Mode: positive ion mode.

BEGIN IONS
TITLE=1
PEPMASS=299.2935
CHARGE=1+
299.2941 100 precursor
57.0701 58 C4H9+
69.0698 30 C5H9+
71.0855 29 C5H11+
81.0697 24 C6H9+
95.0853 23 C7H11+
55.0545 21 C4H7+
83.0854 21 C6H11+
97.1011 15 C7H13+
103.0753 14 C5H11O2+
67.0542 14 C5H7+
85.1010 13 C6H13+
109.1009 12 C8H13+
107.0855 9 C8H11+
93.0697 8 C7H9+
117.0906 8 C6H13O2+
121.1011 7 C9H13+
135.1167 7 C10H15+
79.0542 7 C6H7+
123.1166 5 C9H15+
97.0646 5 C6H9O+
71.0491 5 C4H7O+
END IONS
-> C19H39O2+; most likely C19H38O2 as [M+H]+. No structure assigned. Class: Fatty Acyls. Eluted at 0.1 min.

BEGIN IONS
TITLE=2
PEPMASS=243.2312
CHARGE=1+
95.0853 100 C7H11+
81.0697 95 C6H9+
57.0700 91 C4H9+
67.0542 68 C5H7+
55.0544 54 C4H7+
69.0698 53 C5H9+
109.1008 40 C8H13+
243.2320 39 precursor
105.0694 36
93.0695 33 C7H9+
83.0853 32 C6H11+
71.0854 31 C5H11+
119.0851 29
133.1011 27
131.0851 27
79.0539 25 C6H7+
89.0597 25
147.1165 25
187.1479 24
71.0492 22 C4H7O+
91.0540 22
97.1010 22 C7H13+
END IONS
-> Ion C15H31O2+; neutral C15H30O2, RDBE 1; structure open. Eluted at 0.1 min.

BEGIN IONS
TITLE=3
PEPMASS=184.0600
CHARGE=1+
142.0496 100 C6H8NO3+
138.0545 77 C7H8NO2+
72.0807 65
69.0699 64 C5H9+
84.0443 57 C4H6NO+
184.0598 54 precursor
114.0548 54 C5H8NO2+
96.0440 53 C5H6NO+
113.9635 53
55.0544 46 C4H7+
110.0599 45 C6H8NO+
70.0650 45 C4H8N+
67.0542 44 C5H7+
166.0494 43 C8H8NO3+
82.0651 40 C5H8N+
68.0494 37 C4H6N+
86.0961 37
81.0698 36 C6H9+
114.9662 34
138.0909 33
97.0282 32 C5H5O2+
84.0807 30 C5H10N+
END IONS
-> Composition C8H10NO4+; not identified further. Eluted at 0.2 min.
Candidates for C8H9NO4 [M+H]+, with the chance of each: 2-(N-vinylacetamide)-4-hydroxymethyl-3-ene-butyrolactone, CC(=O)NC=C1C=C(CO)OC1=O, p=0.07; CC=C1OC2CC(=O)N2C1C(=O)O, p=0.04; CC(=O)NC1=CC(O)C2OC2C1=O, p=0.04; not listed, p=0.85

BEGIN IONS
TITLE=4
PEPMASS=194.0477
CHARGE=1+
158.0267 100 C6H8NO2S+
100.0213 84 C4H6NS+
146.0267 83 C5H8NO2S+
112.0212 59 C5H6NS+
130.0318 55 C5H8NOS+
72.0806 36 C4H10N+
86.0962 29 C5H12N+
58.9951 23 C2H3S+
148.0753 22
194.0468 21 precursor
176.0371 20 C6H10NO3S+
148.0420 20 C5H10NO2S+
70.0650 17 C4H8N+
120.0804 14
152.0703 14
175.1183 13
102.0370 12 C4H8NS+
86.9896 12 C3H3OS+
90.0547 11 C3H8NO2+
176.0697 11
105.0003 11 C3H5O2S+
179.9899 10
END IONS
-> C6H12NO4S+; most likely C6H11NO4S as [M+H]+. No structure assigned. Eluted at 0.4 min.
Candidates for C6H11NO4S [M+H]+, with the chance of each: 2-(1,2-dihydroxyethyl)-1,3-thiazolidine-4-carboxylic acid, O=C(O)C1CSC(C(O)CO)N1, p=0.15; not listed, p=0.85

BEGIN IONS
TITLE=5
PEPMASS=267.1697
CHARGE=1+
137.0594 100 C8H9O2+
267.1695 81 precursor
72.0806 76 C4H10N+
250.1431 58 C14H20NO3+
74.0599 16 C3H8NO+
179.0697 16 C10H11O3+
120.0805 15 C8H10N+
84.0806 10 C5H10N+
120.0442 9 C7H6NO+
86.0962 9 C5H12N+
70.0651 7 C4H8N+
166.0858 7 C9H12NO2+
95.0854 6 C7H11+
136.0758 6 C8H10NO+
81.0698 5 C6H9+
67.0542 5 C5H7+
129.1021 5 C6H13N2O+
146.0633 5
57.0700 5 C4H9+
55.0544 5 C4H7+
56.0497 4 C3H6N+
193.0167 4
END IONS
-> Composition C14H23N2O3+; not identified further. Eluted at 0.7 min.

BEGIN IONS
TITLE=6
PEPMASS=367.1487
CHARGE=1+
146.0596 100 C9H8NO+
229.0966 96 C13H13N2O2+
349.1384 88 C17H21N2O6+
188.0700 82 C11H10NO2+
144.0803 71 C10H10N+
70.0650 59 C4H8N+
130.0646 51 C9H8N+
156.0804 46 C11H10N+
86.0961 43 C5H12N+
120.0804 36 C8H10N+
332.1113 34 C17H18NO6+
118.0646 31 C8H8N+
84.0441 31 C4H6NO+
84.0803 30 C5H10N+
331.1271 29 C17H19N2O5+
72.0807 29 C4H10N+
132.0806 27 C9H10N+
276.1227 27 C15H18NO4+
110.0711 21
202.0858 20 C12H12NO2+
367.1509 20 precursor
170.0596 20 C11H8NO+
END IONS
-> Tentative composition C17H23N2O7+. Another ion of the same compound would help confirm this. Eluted at 1.0 min.

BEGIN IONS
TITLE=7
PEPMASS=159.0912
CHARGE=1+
159.0912 100 precursor
132.0804 83 C9H10N+
55.9346 31
128.9504 27
130.0648 21 C9H8N+
142.0648 15 C10H8N+
135.9450 13
72.9370 11
117.0570 10 C8H7N+•
115.0539 9 C9H7+
146.9610 6
90.9474 6
107.9501 6
141.0179 5
85.0281 5
113.0594 5
95.0852 4
130.9816 4
88.9682 4
71.0490 4
END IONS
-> Composition C10H11N2+; not identified further. Eluted at 1.0 min.
Candidates for C10H12N2O [M+H-H2O]+, with the chance of each: 2-amino-1-(1H-indol-3-yl)ethanol, NCC(O)c1c[nH]c2ccccc12, p=0.11; not listed, p=0.89

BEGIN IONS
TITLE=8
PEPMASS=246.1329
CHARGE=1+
85.0282 100 C4H5O2+
246.1331 72 precursor
84.0806 32 C5H10N+
228.1222 25 C11H18NO4+
70.0651 15 C4H8N+
187.0959 14 C9H15O4+
86.0961 12 C5H12N+
121.0646 12 C8H9O+
72.0806 10 C4H10N+
120.0803 10 C8H10N+
156.1017 10 C8H14NO2+
60.0808 10 C3H10N+
113.0341 8
129.1017 8
114.0377 7
126.0546 6 C6H8NO2+
228.0673 4
91.0538 4 C7H7+
84.0441 4 C4H6NO+
END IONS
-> Fragments are those of a acylcarnitine. Mass fits CAR 4:1;O, C11H19NO5, as [M+H]+. Eluted at 1.1 min.

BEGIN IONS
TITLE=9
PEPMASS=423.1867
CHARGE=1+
70.0651 100 C4H8N+
127.0863 47 C6H11N2O+
155.0812 22 C7H11N2O2+
242.1130 17 C10H16N3O4+
251.1024 12 C12H15N2O4+
136.0755 12 C8H10NO+
423.1863 11 precursor
269.1121 6 C12H17N2O5+
405.1747 5 C19H25N4O6+
60.0446 5 C2H6NO+
120.0803 5 C8H10N+
84.0440 5 C4H6NO+
147.0764 4 C5H11N2O3+
END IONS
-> C19H27N4O7+; most likely C19H26N4O7 as [M+H]+. No structure assigned. Class: Polypeptides. Eluted at 1.3 min.
Candidates for C19H26N4O7 [M+H]+, with the chance of each: NCC(=O)N1CCCC1C(=O)NC(CO)C(=O)NC(Cc1ccc(O)cc1)C(=O)O (in silico), p=0.13; NCC(=O)N1CCCC1C(=O)NC(Cc1ccc(O)cc1)C(=O)NC(CO)C(=O)O (in silico), p=0.03; O=C(CNC(=O)C1CCCN1)NC(CO)C(=O)NC(Cc1ccc(O)cc1)C(=O)O (in silico), p=0.03; not listed, p=0.81

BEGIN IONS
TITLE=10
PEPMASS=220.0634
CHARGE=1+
142.0318 100 C6H8NOS+
220.0627 58 precursor
84.0442 53 C4H6NO+
58.9951 29 C2H3S+
85.0283 25 C4H5O2+
90.0547 22 C3H8NO2+
80.0493 19 C5H6N+
203.0366 18 C8H11O4S+
86.9897 16 C3H3OS+
114.0369 16 C5H8NS+
102.0547 13 C4H8NO2+
202.0528 13 C8H12NO3S+
170.0269 11 C7H8NO2S+
196.9338 11
119.0157 9 C4H7O2S+
202.1066 8
87.0440 8 C4H7O2+
160.0420 8 C6H10NO2S+
174.0577 7 C7H12NO2S+
97.0105 7 C5H5S+
192.0645 7
136.0423 6 C4H10NO2S+
END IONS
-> Tentative composition C8H14NO4S+. Class: Carboxylic acids and derivatives. Eluted at 1.4 min.
Candidates for C8H13NO4S [M+H]+, with the chance of each: COC(=O)C1CSC(CCC(=O)O)N1 (in silico), p=0.15; not listed, p=0.85

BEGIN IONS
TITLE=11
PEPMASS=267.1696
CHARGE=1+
137.0594 100 C8H9O2+
72.0807 80 C4H10N+
267.1699 75 precursor
250.1432 56 C14H20NO3+
120.0805 40 C8H10N+
179.0698 17 C10H11O3+
95.0854 11 C7H11+
67.0541 11 C5H7+
81.0698 9 C6H9+
55.0543 8 C4H7+
84.0805 8 C5H10N+
70.0651 8 C4H8N+
239.0217 8
69.0697 8 C5H9+
86.0962 7 C5H12N+
57.0700 7 C4H9+
136.0749 6 C8H10NO+
109.1011 5 C8H13+
129.1019 5 C6H13N2O+
71.0853 5 C5H11+
221.0116 5
93.0696 4 C7H9+
END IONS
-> Composition C14H23N2O3+; not identified further. Eluted at 1.5 min.

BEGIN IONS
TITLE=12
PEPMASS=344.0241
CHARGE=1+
344.0235 100 precursor
287.9980 82 C9H6NO10+
70.0651 50
244.0079 38 C8H6NO8+
260.0032 37 C8H6NO9+
316.0290 32 C11H10NO10+
268.0387 31
284.0032 26 C10H6NO9+
162.0548 24
86.0962 24
262.0191 21 C8H8NO9+
257.9862 17
324.0659 16
241.9918 15
146.0600 14
311.9989 13 C11H6NO10+
84.0808 13
225.9973 12
306.0534 11
255.9716 11
217.9924 11 C6H4NO8+
72.0806 10
END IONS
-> Formula only (level 4): ion C12H10NO11+; adduct uncertain. Eluted at 1.7 min.

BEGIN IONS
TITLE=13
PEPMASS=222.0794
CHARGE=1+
174.0757 100 C7H12NO4+
198.9684 98
104.0527 92 C4H10NS+
56.0497 77 C3H6N+
176.0715 66
110.0599 66 C6H8NO+
162.0577 65 C6H12NO2S+
61.0108 65 C2H5S+
165.0641 59
128.0705 56 C6H10NO2+
138.0548 56 C7H8NO2+
222.0776 43 precursor
194.1168 39
82.0650 36 C5H8N+
86.0962 34 C5H12N+
148.1113 31
70.0652 31 C4H8N+
130.0645 30
84.0441 27 C4H6NO+
58.9951 26 C2H3S+
150.0581 25 C5H12NO2S+
84.0807 24 C5H10N+
END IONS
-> C8H16NO4S+; most likely C8H15NO4S as [M+H]+. No structure assigned. Eluted at 2.0 min.

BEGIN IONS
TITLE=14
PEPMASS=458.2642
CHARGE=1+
458.2635 100 precursor
72.0806 72 C4H10N+
206.1170 59 C12H16NO2+
107.0488 46 C7H7O+
222.1119 45 C12H16NO3+
123.0437 33 C7H7O2+
165.0542 13 C9H9O3+
70.0650 13 C4H8N+
205.1331 10 C12H17N2O+
221.1278 10 C12H17N2O2+
86.0962 9 C5H12N+
84.0806 8 C5H10N+
441.2372 7 C25H33N2O5+
100.0754 6 C5H10NO+
112.1118 6 C7H14N+
149.0594 6 C9H9O2+
236.1273 4 C13H18NO3+
110.0710 4 C5H8N3+
277.1902 3 C16H25N2O2+
293.1852 3 C16H25N2O3+
58.0653 3 C3H8N+
276.2062 3 C16H26N3O+
END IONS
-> C25H36N3O5+; most likely C25H35N3O5 as [M+H]+. No structure assigned. Eluted at 2.2 min.
Candidates for C25H35N3O5 [M+H]+, with the chance of each: NCCCCN(CCCNC(=O)CCc1ccc(O)cc1)C(=O)CCc1ccc(O)c(O)c1 (in silico), p=0.10; NCCCCN(CCCNC(=O)CCc1ccc(O)c(O)c1)C(=O)CCc1ccc(O)cc1 (in silico), p=0.06; not listed, p=0.84

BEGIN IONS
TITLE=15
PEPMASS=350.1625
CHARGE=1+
350.1622 100 precursor
332.1518 48 C15H26NO5S+
132.0111 44 C4H6NO2S+
86.0057 40 C3H4NS+
212.1099 38 C11H18NOS+
258.1153 27 C12H20NO3S+
97.0105 26 C5H5S+
230.1204 17 C11H20NO2S+
67.0542 16 C5H7+
109.1009 16 C8H13+
154.1223 14 C9H16NO+
56.0497 13 C3H6N+
58.9951 12 C2H3S+
93.0697 11 C7H9+
254.1744 9 C14H24NO3+
91.0540 9 C7H7+
76.0214 9 C2H6NS+
69.0698 8 C5H9+
137.0958 7 C9H13O+
229.1430 7 C12H21O4+
211.1322 7 C12H19O3+
195.0835 7
END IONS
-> C15H28NO6S+; most likely C15H27NO6S as [M+H]+. No structure assigned. Eluted at 2.3 min.
Candidates for C15H27NO6S [M+H]+, with the chance of each: O=C(CCCCCCCC1NC(C(=O)O)CS1)OCC(O)CO (in silico), p=0.21; not listed, p=0.79

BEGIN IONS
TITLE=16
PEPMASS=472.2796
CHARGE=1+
472.2790 100 precursor
72.0806 75 C4H10N+
137.0593 55 C8H9O2+
206.1170 54 C12H16NO2+
107.0488 45 C7H7O+
236.1274 42 C13H18NO3+
205.1330 10 C12H17N2O+
235.1434 9 C13H19N2O2+
100.0754 8 C5H10NO+
70.0650 8 C4H8N+
179.0697 7 C10H11O3+
455.2527 6 C26H35N2O5+
112.1118 6 C7H14N+
86.0962 6 C5H12N+
84.0805 6 C5H10N+
149.0593 5 C9H9O2+
306.2166 3 C17H28N3O2+
277.1902 3 C16H25N2O2+
307.2005 3 C17H27N2O3+
98.0836 3
276.2061 3 C16H26N3O+
END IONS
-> C26H38N3O5+; most likely C26H37N3O5 as [M+H]+. No structure assigned. Class: Phenols. Eluted at 2.3 min.
Candidates for C26H37N3O5 [M+H]+, with the chance of each: COc1cc(CCC(=O)NCCCN(CCCCN)C(=O)CCc2ccc(O)cc2)ccc1O (in silico), p=0.12; COc1cc(CCC(=O)N(CCCCN)CCCNC(=O)CCc2ccc(O)cc2)ccc1O (in silico), p=0.05; not listed, p=0.83

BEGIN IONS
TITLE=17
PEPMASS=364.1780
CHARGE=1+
364.1765 100 precursor
146.0267 29 C5H8NO2S+
86.0057 23 C3H4NS+
58.9952 19 C2H3S+
67.0542 17 C5H7+
97.0105 16 C5H5S+
56.0497 15 C3H6N+
154.1223 15 C9H16NO+
346.1667 14 C16H28NO5S+
272.1309 14 C13H22NO3S+
109.1010 13 C8H13+
212.1099 13 C11H18NOS+
93.0697 12 C7H9+
91.0541 11 C7H7+
86.9897 10 C3H3OS+
120.0805 9 C8H10N+
86.0962 8 C5H12N+
69.0698 7 C5H9+
79.0541 7 C6H7+
137.0958 6 C9H13O+
151.0572 6 C9H11S+
107.0853 6 C8H11+
END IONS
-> C16H30NO6S+; most likely C16H29NO6S as [M+H]+. No structure assigned. Class: Carboxylic acids and derivatives. Eluted at 2.4 min.
Candidates for C16H29NO6S [M+H]+, with the chance of each: COC(=O)C1CSC(CCCCCCCC(=O)OCC(O)CO)N1 (in silico), p=0.17; not listed, p=0.83

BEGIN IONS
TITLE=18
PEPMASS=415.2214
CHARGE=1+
72.0807 100 C4H10N+
137.0594 82 C8H9O2+
415.2215 66 precursor
107.0489 64 C7H7O+
220.1327 62 C13H18NO2+
250.1432 47 C14H20NO3+
237.1592 42 C13H21N2O2+
267.1697 37 C14H23N2O3+
70.0651 18 C4H8N+
179.0699 12 C10H11O3+
86.0962 11 C5H12N+
149.0594 9 C9H9O2+
170.0595 7 C11H8NO+
229.1541 5 C11H21N2O3+
159.0913 5 C10H11N2+
END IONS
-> C23H31N2O5+; most likely C23H30N2O5 as [M+H]+. No structure assigned. Eluted at 2.4 min.
Candidates for C23H30N2O5 [M+H]+, with the chance of each: COc1cc(CCC(=O)NCCCCNC(=O)CCc2ccc(O)cc2)ccc1O (in silico), p=0.21; not listed, p=0.79

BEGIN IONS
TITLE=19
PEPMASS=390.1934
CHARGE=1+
390.1934 100 precursor
372.1830 63 C18H30NO5S+
70.0650 60 C4H8N+
97.0104 24 C5H5S+
81.0697 23 C6H9+
86.0057 22 C3H4NS+
93.0697 20 C7H9+
294.2056 20 C17H28NO3+
67.0542 20 C5H7+
298.1464 19 C15H24NO3S+
91.0540 19 C7H7+
132.0111 18 C4H6NO2S+
79.0541 17 C6H7+
277.1540 17
56.0497 16 C3H6N+
86.0962 14 C5H12N+
270.1516 13 C14H24NO2S+
58.9951 13 C2H3S+
82.0649 12 C5H8N+
76.0214 12 C2H6NS+
252.1410 11 C14H22NOS+
120.0804 11 C8H10N+
END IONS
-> Tentative composition C18H32NO6S+. Eluted at 2.4 min.

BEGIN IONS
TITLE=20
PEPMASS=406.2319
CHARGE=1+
213.1594 100 C11H21N2O2+
86.0962 82 C5H12N+
241.1541 36 C12H21N2O3+
112.1118 36 C7H14N+
169.1330 36 C9H17N2O+
100.0755 25 C5H10NO+
70.0651 22 C4H8N+
84.0806 14 C5H10N+
120.0804 12 C8H10N+
69.0698 12 C5H9+
84.0443 12 C4H6NO+
126.1274 11 C8H16N+
56.0498 10 C3H6N+
197.1277 10 C10H17N2O2+
82.0649 9 C5H8N+
72.0808 7 C4H10N+
58.0652 6 C3H8N+
81.0696 5 C6H9+
55.0544 5 C4H7+
127.0863 5 C6H11N2O+
124.1118 5 C8H14N+
279.1694 5 C15H23N2O3+
END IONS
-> C21H32N3O5+; most likely C21H31N3O5 as [M+H]+. No structure assigned. Eluted at 2.5 min.

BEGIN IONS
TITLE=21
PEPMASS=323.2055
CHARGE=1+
59.0493 100 C3H7O+
131.0700 56 C6H11O3+
147.0437 56 C9H7O2+
119.0490 11 C8H7O+
103.0751 10 C5H11O2+
160.0754 7
81.0698 7 C6H9+
91.0540 7 C7H7+
95.0854 6 C7H11+
177.1021 6
END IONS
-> C15H31O7+; most likely C15H30O7 as [M+H]+. No structure assigned. Eluted at 2.5 min.

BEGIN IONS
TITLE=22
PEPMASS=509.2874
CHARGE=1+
85.0282 100 C4H5O2+
509.2877 80 precursor
126.0217 33 C2H8NO3S+
60.0809 16 C3H10N+
384.2732 15 C21H38NO5+
70.0650 12 C4H8N+
86.0962 8 C5H12N+
95.0854 8 C7H11+
144.1016 8 C7H14NO2+
121.1009 7 C9H13+
81.0697 7 C6H9+
84.0807 6 C5H10N+
69.0698 6 C5H9+
67.0542 5 C5H7+
72.0807 5 C4H10N+
93.0697 5 C7H9+
177.1632 5 C13H21+
259.1895 5 C14H27O4+
109.1011 5 C8H13+
383.2887 4 C21H39N2O4+
348.1833 4 C16H30NO5S+
84.0444 4 C4H6NO+
END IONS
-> C23H45N2O8S+; most likely C23H44N2O8S as [M+H]+. No structure assigned. Eluted at 2.5 min.
Candidates for C23H44N2O8S [M+H]+, with the chance of each: C[N+](C)(C)CC(CC(=O)[O-])OC(=O)CCCCCCCCCCCCC(=O)NCCS(=O)(=O)O (in silico), p=0.22; not listed, p=0.78

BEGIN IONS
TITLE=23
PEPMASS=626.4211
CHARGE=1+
86.0962 100 C5H12N+
70.0651 55 C4H8N+
115.0864 45 C5H11N2O+
626.4222 37 precursor
227.1750 18 C12H23N2O2+
199.1801 18 C11H23N2O+
157.1333 13 C8H17N2O+
185.1281 11 C9H17N2O2+
216.1339 11 C9H18N3O3+
298.2121 8 C15H28N3O3+
84.0442 8 C4H6NO+
84.0806 7 C5H10N+
198.1233 7 C9H16N3O2+
74.0599 6 C3H8NO+
141.1019 6 C7H13N2O+
608.4094 5 C30H54N7O6+
183.1490 5 C10H19N2O+
142.1224 5 C8H16NO+
215.1383 5 C10H19N2O3+
72.0807 5 C4H10N+
513.3369 4 C24H45N6O6+
171.1123 4 C8H15N2O2+
END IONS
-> C30H56N7O7+; most likely C30H55N7O7 as [M+H]+. No structure assigned. Class: Carboxylic acids and derivatives. Eluted at 2.5 min.

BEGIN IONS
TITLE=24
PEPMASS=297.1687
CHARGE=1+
297.1686 100 precursor
81.0697 79 C6H9+
67.0542 72 C5H7+
93.0697 58 C7H9+
236.9943 50
95.0853 44 C7H11+
107.0489 44 C7H7O+
79.0541 41 C6H7+
177.1269 40 C12H17O+
81.0333 39 C5H5O+
159.1164 36 C12H15+
187.1113 33 C13H15O+
135.1165 30 C10H15+
91.0540 27 C7H7+
123.0801 27 C8H11O+
57.0337 26 C3H5O+
149.1321 25 C11H17+
223.1321 25 C13H19O3+
279.1584 24 C16H23O4+
95.0489 21 C6H7O+
117.0695 20 C9H9+
53.0388 20 C4H5+
END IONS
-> Composition C16H25O5+; not identified further. Eluted at 2.6 min.

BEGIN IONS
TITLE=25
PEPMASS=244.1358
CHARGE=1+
244.1361 100 precursor
93.0697 46 C7H9+
121.1009 36 C9H13+
81.0697 32 C6H9+
132.0111 32 C4H6NO2S+
79.0541 30 C6H7+
58.9951 28 C2H3S+
67.0542 25 C5H7+
140.1431 25 C9H18N+
55.0544 20 C4H7+
95.0853 20 C7H11+
86.0057 20 C3H4NS+
155.0885 18 C9H15S+
73.0105 18 C3H5S+
112.0503 17
56.0497 13 C3H6N+
226.1800 12
82.0649 12 C5H8N+
85.0105 11 C4H5S+
86.9897 10 C3H3OS+
198.1308 10 C11H20NS+
99.0261 10 C5H7S+
END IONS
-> Composition C12H22NO2S+; not identified further. Class: Carboxylic acids and derivatives. Eluted at 2.6 min.

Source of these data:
Species: Mus musculus
Instrument: Q Exactive
Time: 12 days
Stomach position: right
Material: stomach tissue
Health: Chagas disease (infected)
Method: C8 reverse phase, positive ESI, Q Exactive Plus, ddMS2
Data set: Mice GIMap Stomach Positive
